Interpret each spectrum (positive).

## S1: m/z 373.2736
1) 355.2627=100 "C24H35O2+ (loss of H2O)"
2) 373.2704=42 "precursor"
3) 371.2563=27
4) 356.2634=24
5) 213.1628=17 "C16H21+"
6) 353.2452=17
7) 147.1120=16
8) 185.1304=13
9) 135.1134=12
10) 159.1163=11 "C12H15+"
11) 145.0990=10
12) 255.1972=10
13) 199.1432=8
14) 277.2204=8
ID: Ion formula C24H37O3+; adduct and structure open. Likely class: Steroids and steroid derivatives. (p = 0.99). tR 269 s.

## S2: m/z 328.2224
1) 213.1591=100 "C11H21N2O2+"
2) 328.2228=81 "precursor"
3) 86.0934=38
4) 116.0681=30
5) 185.1635=26 "C10H21N2O+"
6) 229.1531=19 "C11H21N2O3+ (loss of C5H9NO)"
7) 214.1618=11
8) 215.1389=10 "C10H19N2O3+"
9) 167.1543=10 "C10H19N2+"
10) 196.1318=10 "C11H18NO2+"
11) 231.1694=9 "C11H23N2O3+ (loss of C5H7NO)"
12) 136.0746=5 "C8H10NO+"
13) 211.1440=5 "C11H19N2O2+"
14) 168.1394=4
ID: C16H30N3O4+; most likely C16H29N3O4 as [M+H]+. No structure assigned. Likely class: Carboxylic acids and derivatives. (p = 0.98). tR 148 s.
Candidates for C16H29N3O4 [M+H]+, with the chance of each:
Leu-Val-Pro, CC(C)CC(N)C(=O)NC(C(=O)N1CCCC1C(=O)O)C(C)C: 0.06
Ile-Val-Pro, CCC(C)C(N)C(=O)NC(C(=O)N1CCCC1C(=O)O)C(C)C: 0.04
Val-Leu-Pro, CC(C)CC(NC(=O)C(N)C(C)C)C(=O)N1CCCC1C(=O)O: 0.03
none of these: 0.87

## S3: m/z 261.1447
1) 261.1443=100 "precursor"
2) 132.1006=63 "C6H14NO2+"
3) 86.0936=42
4) 198.1125=15 "C10H16NO3+ (loss of CH5NO2)"
5) 244.1188=14
6) 84.0416=13
7) 130.0480=11
8) 120.0787=7
9) 147.1119=4
10) 130.0860=3
11) 133.1040=3
12) 219.1473=3
13) 245.0926=3
14) 84.0777=3
ID: [M+H]+, C11H20N2O5, CC(C)CC(N=C(O)CCC(N)C(=O)O)C(=O)O, gamma-Glutamylleucine [level 2] A positional isomer or stereoisomer could give the same spectrum. Belongs to Organic acids and derivatives / Carboxylic acids and derivatives. tR 115 s.

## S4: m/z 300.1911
1) 229.1541=100 "C11H21N2O3+ (loss of C3H5NO)"
2) 300.1906=66 "precursor"
3) 86.0937=41
4) 169.0961=37 "C8H13N2O2+"
5) 141.1018=24 "C7H13N2O+"
6) 129.1006=19
7) 136.0745=15 "C8H10NO+"
8) 143.1157=13
9) 230.1584=13
10) 156.0756=12 "C6H10N3O2+"
11) 110.0685=12
12) 120.0795=11 "C8H10N+"
13) 244.1666=8
14) 187.1069=8 "C8H15N2O3+"
ID: C14H26N3O4+; most likely C14H25N3O4 as [M+H]+. No structure assigned. (p = 0.97). tR 118 s.
Candidates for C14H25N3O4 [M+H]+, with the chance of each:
Ala-Pro-Ile, CCC(C)C(NC(=O)C1CCCN1C(=O)C(C)N)C(=O)O: 0.14
Ala-Pro-Leu, CC(C)CC(NC(=O)C1CCCN1C(=O)C(C)N)C(=O)O: 0.07
none of these: 0.79

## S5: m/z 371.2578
1) 353.2469=100 "C24H33O2+ (loss of H2O)"
2) 371.2581=98
3) 354.2557=33
4) 253.1939=24 "C19H25+"
5) 355.2563=21
6) 351.2277=18
7) 131.0845=15 "C10H11+"
8) 211.1423=15
9) 369.2529=15
10) 145.1010=14 "C11H13+"
11) 112.1119=14
12) 335.2325=14
13) 189.1391=12
14) 121.0974=10
ID: Ion formula C24H35O3+; adduct and structure open. May be an in-source fragment. (p = 0.99). tR 259 s.

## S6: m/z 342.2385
1) 229.1539=100 "C11H21N2O3+"
2) 342.2376=86 "precursor"
3) 86.0934=37
4) 211.1417=17
5) 230.1586=11
6) 120.0776=11
7) 199.1809=9
8) 183.1462=8
9) 187.1426=7 "C9H19N2O2+"
10) 227.1755=7
11) 129.1017=7 "C6H13N2O+"
12) 199.1444=6
13) 84.0773=5
14) 340.1844=4
ID: [M+H]+ of C17H31N3O4: diprotin A, CCC(C)C(N)C(=O)N1CCCC1C(=O)NC(C(=O)O)C(C)CC, or an isomer much like it. Likely class: Carboxylic acids and derivatives. (p = 0.90). tR 160 s.
Candidates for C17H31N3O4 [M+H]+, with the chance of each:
diprotin A, CCC(C)C(N)C(=O)N1CCCC1C(=O)NC(C(=O)O)C(C)CC: 0.31
Leu-Pro-Ile, CCC(C)C(NC(=O)C1CCCN1C(=O)C(N)CC(C)C)C(=O)O: 0.06
Ile-Pro-Leu, CCC(C)C(N)C(=O)N1CCCC1C(=O)NC(CC(C)C)C(=O)O: 0.04
Leu-Pro-Leu, CC(C)CC(N)C(=O)N1CCCC1C(=O)NC(CC(C)C)C(=O)O: 0.03
none of these: 0.56

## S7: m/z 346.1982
1) 187.1069=100 "C8H15N2O3+"
2) 215.1025=94 "C9H15N2O4+"
3) 86.0936=55
4) 228.1335=39 "C10H18N3O3+"
5) 201.1249=32 "C12H15N3+•"
6) 346.1978=31 "precursor"
7) 214.1192=30
8) 186.1222=22 "C8H16N3O2+"
9) 132.0996=20
10) 200.1389=19 "C9H18N3O2+"
11) 216.1049=18
12) 229.1169=18 "C10H17N2O4+"
13) 231.1147=17
14) 120.0801=16 "C8H10N+"
ID: C15H28N3O6+; most likely C15H27N3O6 as [M+H]+. No structure assigned. (p = 0.96). tR 138 s.

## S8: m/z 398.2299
1) 257.2096=100 "C15H29O3+"
2) 398.2262=53 "precursor"
3) 258.2146=38
4) 226.2142=35
5) 380.2275=22
6) 337.1778=19
7) 107.0796=14
8) 221.1537=13
9) 275.0915=12
10) 355.2633=11
11) 358.0974=11
12) 127.1127=11
13) 396.2729=10
14) 363.3032=10
ID: Level 3: LPE 12:0 | C17H36NO7P | [M+H]+. tR 346 s.

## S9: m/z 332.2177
1) 201.1224=100 "C9H17N2O3+"
2) 332.2177=69 "precursor"
3) 233.1491=52 "C10H21N2O4+ (loss of C5H9NO)"
4) 173.1276=34 "C8H17N2O2+"
5) 215.1382=32 "C10H19N2O3+"
6) 86.0935=20
7) 187.1433=16 "C9H19N2O2+"
8) 132.0999=14
9) 219.1327=14 "C9H19N2O4+"
10) 314.2065=13 "C15H28N3O4+ (loss of H2O)"
11) 213.1587=13 "C11H21N2O2+"
12) 185.1640=10 "C10H21N2O+"
13) 202.1246=10
14) 128.1058=7 "C7H14NO+"
ID: C15H30N3O5+; most likely C15H29N3O5 as [M+H]+. No structure assigned. (p = 0.99). tR 142 s.

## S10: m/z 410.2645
1) 196.1324=100 "C11H18NO2+"
2) 295.2013=88 "C16H27N2O3+"
3) 168.1368=27 "C10H18NO+"
4) 296.2029=18
5) 410.2666=14 "precursor"
6) 116.0684=12
7) 390.2685=8
8) 197.1375=8
9) 267.2074=8
10) 372.2613=7
11) 354.2496=7
12) 373.2651=5
13) 408.2791=4
14) 355.2712=3
ID: C21H36N3O5+; most likely C21H35N3O5 as [M+H]+. No structure assigned. Likely class: Carboxylic acids and derivatives. (p = 0.97). tR 263 s.

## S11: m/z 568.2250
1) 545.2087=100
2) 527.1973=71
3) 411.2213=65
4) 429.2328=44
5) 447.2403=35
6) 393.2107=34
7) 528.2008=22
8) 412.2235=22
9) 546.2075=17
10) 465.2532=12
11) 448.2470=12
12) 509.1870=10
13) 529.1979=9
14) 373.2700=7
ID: No annotation. tR 283 s.

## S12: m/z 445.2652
1) 445.2662=100 "precursor"
2) 243.1332=95 "C11H19N2O4+"
3) 203.1380=85 "C9H19N2O3+"
4) 215.1390=77 "C10H19N2O3+"
5) 86.0934=70
6) 356.2173=39 "C17H30N3O5+ (loss of C3H7NO2)"
7) 197.1284=12 "C10H17N2O2+"
8) 244.1350=10
9) 216.1403=7
10) 204.1419=7
11) 332.1832=7
12) 314.1678=6
13) 357.2169=6
14) 229.1538=6 "C11H21N2O3+"
ID: C20H37N4O7+; most likely C20H36N4O7 as [M+H]+. No structure assigned. (p = 0.99). tR 156 s.

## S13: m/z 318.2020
1) 201.1225=100 "C9H17N2O3+"
2) 173.1276=99 "C8H17N2O2+"
3) 86.0937=87
4) 318.2025=31 "precursor"
5) 120.0782=28
6) 143.1164=25 "C7H15N2O+"
7) 159.1126=24 "C7H15N2O2+"
8) 227.1763=19
9) 129.1003=18
10) 187.1070=17 "C8H15N2O3+"
11) 132.1013=14 "C6H14NO2+"
12) 288.2007=14
13) 199.1795=13 "C11H23N2O+"
14) 202.1256=12
ID: C14H28N3O5+; most likely C14H27N3O5 as [M+H]+. No structure assigned. Likely class: Carboxylic acids and derivatives. (p = 0.97). tR 138 s.

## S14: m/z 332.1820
1) 201.0860=100 "C8H13N2O4+"
2) 217.1185=63
3) 330.2015=62
4) 173.0916=57 "C7H13N2O3+"
5) 332.1819=47 "precursor"
6) 86.0939=38
7) 187.1074=28 "C8H15N2O3+"
8) 215.1023=25 "C9H15N2O4+"
9) 132.0998=24
10) 102.0525=22
11) 243.1342=20
12) 197.1278=15 "C10H17N2O2+"
13) 202.0903=12
14) 314.1700=11 "C14H24N3O5+ (loss of H2O)"
ID: C14H26N3O6+; most likely C14H25N3O6 as [M+H]+. No structure assigned. (p = 0.98). tR 115 s.
Candidates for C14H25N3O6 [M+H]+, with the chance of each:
Glu-Ala-Leu, CC(C)CC(NC(=O)C(C)NC(=O)C(N)CCC(=O)O)C(=O)O: 0.07
Glu-Ala-Ile, CCC(C)C(NC(=O)C(C)NC(=O)C(N)CCC(=O)O)C(=O)O: 0.04
none of these: 0.89

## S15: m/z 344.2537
1) 229.1539=100 "C11H21N2O3+"
2) 342.2378=95
3) 86.0938=48
4) 213.1588=29 "C11H21N2O2+"
5) 227.1747=27 "C12H23N2O2+"
6) 344.2537=26 "precursor"
7) 211.1417=21
8) 230.1576=17
9) 185.1628=16
10) 215.1376=16 "C10H19N2O3+"
11) 199.1787=14 "C11H23N2O+"
12) 183.1481=12 "C10H19N2O+"
13) 231.1689=9 "C11H23N2O3+"
14) 233.1484=8 "C10H21N2O4+"
ID: C17H34N3O4+; most likely C17H33N3O4 as [M+H]+. No structure assigned. (p = 0.98). tR 164 s.

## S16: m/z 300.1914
1) 187.1070=100 "C8H15N2O3+"
2) 300.1911=85 "precursor"
3) 250.1540=43 "C13H20N3O2+ (loss of CH6O2)"
4) 86.0931=37
5) 213.1589=25 "C11H21N2O2+ (loss of C3H5NO2)"
6) 84.0788=15
7) 147.1111=14
8) 185.1649=14 "C10H21N2O+"
9) 211.1434=13 "C11H19N2O2+ (loss of C3H7NO2)"
10) 175.1199=13
11) 129.1014=13 "C6H13N2O+"
12) 116.0693=11 "C5H10NO2+"
13) 183.1496=9
14) 130.0844=8
ID: C14H26N3O4+; most likely C14H25N3O4 as [M+H]+. No structure assigned. (p = 0.92). tR 114 s.
Candidates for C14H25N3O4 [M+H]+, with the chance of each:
Ile-Pro-Ala, CCC(C)C(N)C(=O)N1CCCC1C(=O)NC(C)C(=O)O: 0.14
Leu-Pro-Ala, CC(C)CC(N)C(=O)N1CCCC1C(=O)NC(C)C(=O)O: 0.10
none of these: 0.76

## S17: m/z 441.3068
1) 441.3064=100 "precursor"
2) 229.1546=49 "C11H21N2O3+"
3) 326.2449=25
4) 185.1648=24 "C10H21N2O+"
5) 86.0927=22
6) 120.0780=21
7) 298.2474=15 "C16H32N3O2+"
8) 215.1367=15
9) 116.0697=14 "C5H10NO2+"
10) 195.1483=14 "C11H19N2O+"
11) 129.1009=12 "C6H13N2O+"
12) 211.1432=10 "C11H19N2O2+"
13) 187.1420=9
14) 439.2440=8
ID: C22H41N4O5+; most likely C22H40N4O5 as [M+H]+. No structure assigned. (p = 0.90). tR 171 s.

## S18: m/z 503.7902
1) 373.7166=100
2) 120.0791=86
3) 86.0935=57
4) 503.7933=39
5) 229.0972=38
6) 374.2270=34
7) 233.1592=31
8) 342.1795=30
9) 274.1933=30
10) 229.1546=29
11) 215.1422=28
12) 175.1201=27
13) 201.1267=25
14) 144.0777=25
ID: No confident match or formula. tR 252 s.

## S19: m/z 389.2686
1) 371.2559=100 "C24H35O3+ (loss of H2O)"
2) 353.2475=97 "C24H33O2+ (loss of 2 H2O)"
3) 355.2609=63
4) 373.2742=48
5) 389.2710=39 "precursor"
6) 335.2358=35 "C24H31O+ (loss of 3 H2O)"
7) 197.1322=25 "C15H17+"
8) 147.1149=17
9) 193.1236=17
10) 245.1535=17 "C16H21O2+"
11) 325.2511=17 "C23H33O+ (loss of CH2O2 + H2O)"
12) 343.2575=16
13) 229.1555=16
14) 225.1642=14
ID: Ion formula C24H37O4+; adduct and structure open. Likely class: Steroids and steroid derivatives. (p = 1.00). tR 329 s.

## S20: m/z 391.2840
1) 355.2622=100 "C24H35O2+ (loss of 2 H2O)"
2) 373.2728=96 "C24H37O3+ (loss of H2O)"
3) 391.2823=49 "precursor"
4) 389.2683=45
5) 371.2567=42
6) 353.2492=30
7) 356.2662=25
8) 374.2759=18
9) 337.2490=17
10) 135.1167=12 "C10H15+"
11) 159.1162=12 "C12H15+"
12) 173.1312=11 "C13H17+"
13) 147.1148=11
14) 145.0979=11
ID: Ion formula C24H39O4+; adduct and structure open. Likely class: Steroids and steroid derivatives. (p = 1.00). tR 291 s.

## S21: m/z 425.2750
1) 425.2762=100 "precursor"
2) 310.2111=72 "C16H28N3O3+"
3) 211.1434=48 "C11H19N2O2+"
4) 120.0788=31
5) 86.0938=27
6) 183.1479=22 "C10H19N2O+"
7) 229.1547=19
8) 423.2144=18
9) 169.1331=15 "C9H17N2O+"
10) 136.0734=13
11) 215.1397=12
12) 110.0697=10
13) 175.1174=10 "C6H15N4O2+"
14) 159.0916=9 "C10H11N2+"
ID: C21H37N4O5+; most likely C21H36N4O5 as [M+H]+. No structure assigned. (p = 0.97). tR 177 s.
Candidates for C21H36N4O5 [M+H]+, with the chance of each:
CC(C)CC(N)C(=O)N1CCCC1C(=O)NC(C(=O)N1CCCC1C(=O)O)C(C)C (in silico): 0.09
CCC(C)C(N)C(=O)N1CCCC1C(=O)NC(C(=O)N1CCCC1C(=O)O)C(C)C (in silico): 0.03
none of these: 0.88

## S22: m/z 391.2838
1) 355.2624=100 "C24H35O2+ (loss of 2 H2O)"
2) 389.2688=69
3) 373.2715=63 "C24H37O3+ (loss of H2O)"
4) 371.2570=42
5) 391.2826=38 "precursor"
6) 356.2683=29
7) 353.2444=26
8) 337.2516=20 "C24H33O+ (loss of 3 H2O)"
9) 372.2659=12 "C24H36O3+•"
10) 374.2754=12
11) 213.1639=12
12) 159.1166=11 "C12H15+"
13) 309.2555=10 "C23H33+ (loss of CH6O4)"
14) 149.1309=10 "C11H17+"
ID: Ion formula C24H39O4+; adduct and structure open. Likely class: Steroids and steroid derivatives. (p = 1.00). tR 289 s.

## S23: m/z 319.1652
1) 148.0755=100 "C9H10NO+"
2) 194.0797=97 "C10H12NO3+"
3) 166.0862=70 "C9H12NO2+"
4) 319.1660=48 "precursor"
5) 301.1562=30
6) 273.1590=18 "C16H21N2O2+ (loss of CH2O2)"
7) 195.0815=18
8) 134.0582=17
9) 176.0690=15 "C10H10NO2+"
10) 167.0895=12
11) 149.0769=12
12) 124.0760=11 "C7H10NO+"
13) 291.1675=9
14) 143.0935=8
ID: C17H23N2O4+; most likely C17H22N2O4 as [M+H]+. No structure assigned. (p = 0.91). tR 216 s.

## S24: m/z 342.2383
1) 229.1541=100 "C11H21N2O3+"
2) 342.2377=88 "precursor"
3) 86.0929=23
4) 120.0782=16
5) 183.1484=10 "C10H19N2O+"
6) 211.1435=10 "C11H19N2O2+"
7) 147.1102=8
8) 230.1522=8 "C15H20NO+"
9) 129.0996=7
10) 136.0741=7
11) 340.6786=7
12) 187.1431=7 "C9H19N2O2+"
13) 229.1159=6
14) 201.1174=6
ID: C17H32N3O4+; most likely C17H31N3O4 as [M+H]+. No structure assigned. (p = 0.90). tR 161 s.

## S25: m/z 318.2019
1) 159.1121=100 "C7H15N2O2+"
2) 187.1073=87 "C8H15N2O3+"
3) 173.1272=78 "C8H17N2O2+"
4) 86.0936=78
5) 201.1220=42 "C9H17N2O3+"
6) 318.2019=24 "precursor"
7) 132.0995=22
8) 199.1424=14 "C10H19N2O2+"
9) 188.1086=13
10) 116.0701=12 "C5H10NO2+"
11) 120.0769=12 "C3H10N3O2+"
12) 316.2222=11
13) 227.1756=10
14) 84.0780=10
ID: C14H28N3O5+; most likely C14H27N3O5 as [M+H]+. No structure assigned. Likely class: Carboxylic acids and derivatives. (p = 0.96). tR 132 s.

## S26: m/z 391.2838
1) 355.2628=100 "C24H35O2+ (loss of 2 H2O)"
2) 373.2724=40 "C24H37O3+ (loss of H2O)"
3) 391.2838=34 "precursor"
4) 371.2564=33
5) 353.2460=17
6) 356.2655=16
7) 372.2584=12
8) 374.2730=12
9) 309.2562=10 "C23H33+ (loss of CH6O4)"
10) 147.1159=9 "C11H15+"
11) 213.1638=9 "C16H21+"
12) 119.0838=8
13) 199.1470=8 "C15H19+"
14) 161.1306=8
ID: Ion formula C24H39O4+; adduct and structure open. Likely class: Steroids and steroid derivatives. (p = 1.00). tR 277 s.

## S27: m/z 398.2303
1) 257.2119=100
2) 398.2296=66 "precursor"
3) 380.2166=26 "C17H35NO6P+ (loss of H2O)"
4) 258.2120=19
5) 279.2320=10
6) 381.2658=9
7) 258.1714=8
8) 379.2112=8
9) 363.2326=8
10) 361.2032=7
11) 396.2365=7
12) 84.0814=6 "C5H10N+"
13) 396.3148=6
14) 149.0953=6 "C10H13O+"
ID: lysophosphatidylethanolamine; LPE 12:0; C17H36NO7P; [M+H]+. tR 347 s.

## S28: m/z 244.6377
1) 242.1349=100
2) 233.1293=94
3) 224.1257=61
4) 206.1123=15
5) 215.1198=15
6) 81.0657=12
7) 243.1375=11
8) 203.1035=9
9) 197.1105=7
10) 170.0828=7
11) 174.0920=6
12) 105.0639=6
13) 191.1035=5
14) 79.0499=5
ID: Unknown. tR 343 s.

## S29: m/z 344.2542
1) 213.1587=100 "C11H21N2O2+"
2) 86.0940=80
3) 185.1645=57 "C10H21N2O+"
4) 342.2387=55
5) 344.2537=42 "precursor"
6) 229.1540=25 "C11H21N2O3+"
7) 199.1790=22 "C11H23N2O+"
8) 214.1642=19
9) 227.1738=19 "C12H23N2O2+"
10) 183.1472=15
11) 211.1424=14 "C11H19N2O2+"
12) 245.1856=14 "C12H25N2O3+ (loss of C5H9NO)"
13) 120.0783=13
14) 231.1700=11 "C11H23N2O3+"
ID: C17H34N3O4+; most likely C17H33N3O4 as [M+H]+. No structure assigned. (p = 0.99). tR 170 s.

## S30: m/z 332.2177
1) 201.1223=100 "C9H17N2O3+"
2) 173.1274=93 "C8H17N2O2+"
3) 86.0939=35
4) 332.2166=32 "precursor"
5) 120.0789=13
6) 202.1247=13
7) 132.1004=12 "C6H14NO2+"
8) 245.1853=7 "C12H25N2O3+ (loss of C3H5NO2)"
9) 174.1302=6
10) 233.1630=4
11) 215.1369=3
12) 110.0687=2
13) 219.1324=2
14) 129.1017=2
ID: C15H30N3O5+; most likely C15H29N3O5 as [M+H]+. No structure assigned. Likely class: Carboxylic acids and derivatives. (p = 0.99). tR 158 s.
Candidates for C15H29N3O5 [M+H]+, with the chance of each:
Ser-Leu-Leu, CC(C)CC(NC(=O)C(CC(C)C)NC(=O)C(N)CO)C(=O)O: 0.23
Ser-Leu-Ile, CCC(C)C(NC(=O)C(CC(C)C)NC(=O)C(N)CO)C(=O)O: 0.09
Ser-Ile-Leu, CCC(C)C(NC(=O)C(N)CO)C(=O)NC(CC(C)C)C(=O)O: 0.07
Ser-Ile-Ile, CCC(C)C(NC(=O)C(NC(=O)C(N)CO)C(C)CC)C(=O)O: 0.05
none of these: 0.56

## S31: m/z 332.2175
1) 201.1220=100 "C9H17N2O3+"
2) 332.2176=69 "precursor"
3) 215.1382=51 "C10H19N2O3+"
4) 233.1493=47 "C10H21N2O4+ (loss of C5H9NO)"
5) 213.1597=44 "C11H21N2O2+"
6) 86.0940=35
7) 173.1280=27 "C8H17N2O2+"
8) 187.1437=24 "C9H19N2O2+"
9) 185.1632=20 "C10H21N2O+"
10) 219.1332=17 "C9H19N2O4+"
11) 314.2065=13 "C15H28N3O4+ (loss of H2O)"
12) 132.1005=12 "C6H14NO2+"
13) 330.2352=12
14) 136.0741=11
ID: C15H30N3O5+; most likely C15H29N3O5 as [M+H]+. No structure assigned. (p = 0.99). tR 143 s.

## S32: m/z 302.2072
1) 185.1276=100 "C9H17N2O2+"
2) 157.1324=61 "C8H17N2O+"
3) 302.2070=27 "precursor"
4) 86.0938=25
5) 231.1703=11 "C11H23N2O3+ (loss of C3H5NO)"
6) 171.1120=11 "C8H15N2O2+"
7) 186.1304=10
8) 118.0839=8
9) 143.1160=8
10) 158.1345=5
11) 203.1377=4
12) 132.1009=3
13) 244.1658=3
14) 147.1116=2
ID: C14H28N3O4+; most likely C14H27N3O4 as [M+H]+. No structure assigned. (p = 1.00). tR 139 s.
Candidates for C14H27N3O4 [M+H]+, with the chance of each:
Ala-Leu-Val, CC(C)CC(NC(=O)C(C)N)C(=O)NC(C(=O)O)C(C)C: 0.18
Ala-Ile-Val, CCC(C)C(NC(=O)C(C)N)C(=O)NC(C(=O)O)C(C)C: 0.09
Ala-Val-Leu, CC(C)CC(NC(=O)C(NC(=O)C(C)N)C(C)C)C(=O)O: 0.03
none of these: 0.70

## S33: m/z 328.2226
1) 328.2230=100 "precursor"
2) 213.1593=91 "C11H21N2O2+"
3) 116.0686=39
4) 86.0934=33
5) 229.1536=26 "C11H21N2O3+ (loss of C5H9NO)"
6) 185.1638=16 "C10H21N2O+"
7) 214.1622=13
8) 196.1328=11 "C11H18NO2+"
9) 120.0796=9 "C8H10N+"
10) 231.1693=9 "C11H23N2O3+ (loss of C5H7NO)"
11) 311.1942=8 "C16H27N2O4+ (loss of NH3)"
12) 168.1378=6 "C10H18NO+"
13) 100.0724=5
14) 213.1296=5
ID: C16H30N3O4+; most likely C16H29N3O4 as [M+H]+. No structure assigned. Likely class: Carboxylic acids and derivatives. (p = 0.98). tR 149 s.
Candidates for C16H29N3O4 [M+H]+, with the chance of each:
Leu-Val-Pro, CC(C)CC(N)C(=O)NC(C(=O)N1CCCC1C(=O)O)C(C)C: 0.06
Ile-Val-Pro, CCC(C)C(N)C(=O)NC(C(=O)N1CCCC1C(=O)O)C(C)C: 0.04
Val-Leu-Pro, CC(C)CC(NC(=O)C(N)C(C)C)C(=O)N1CCCC1C(=O)O: 0.03
none of these: 0.87

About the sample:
Source: Mus musculus
Mass spectrometer: maXis
Preparation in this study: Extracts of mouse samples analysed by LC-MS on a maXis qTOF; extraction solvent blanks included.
Sample metadata: model: MUP-uPA; genotype: Iga knockout
Dataset: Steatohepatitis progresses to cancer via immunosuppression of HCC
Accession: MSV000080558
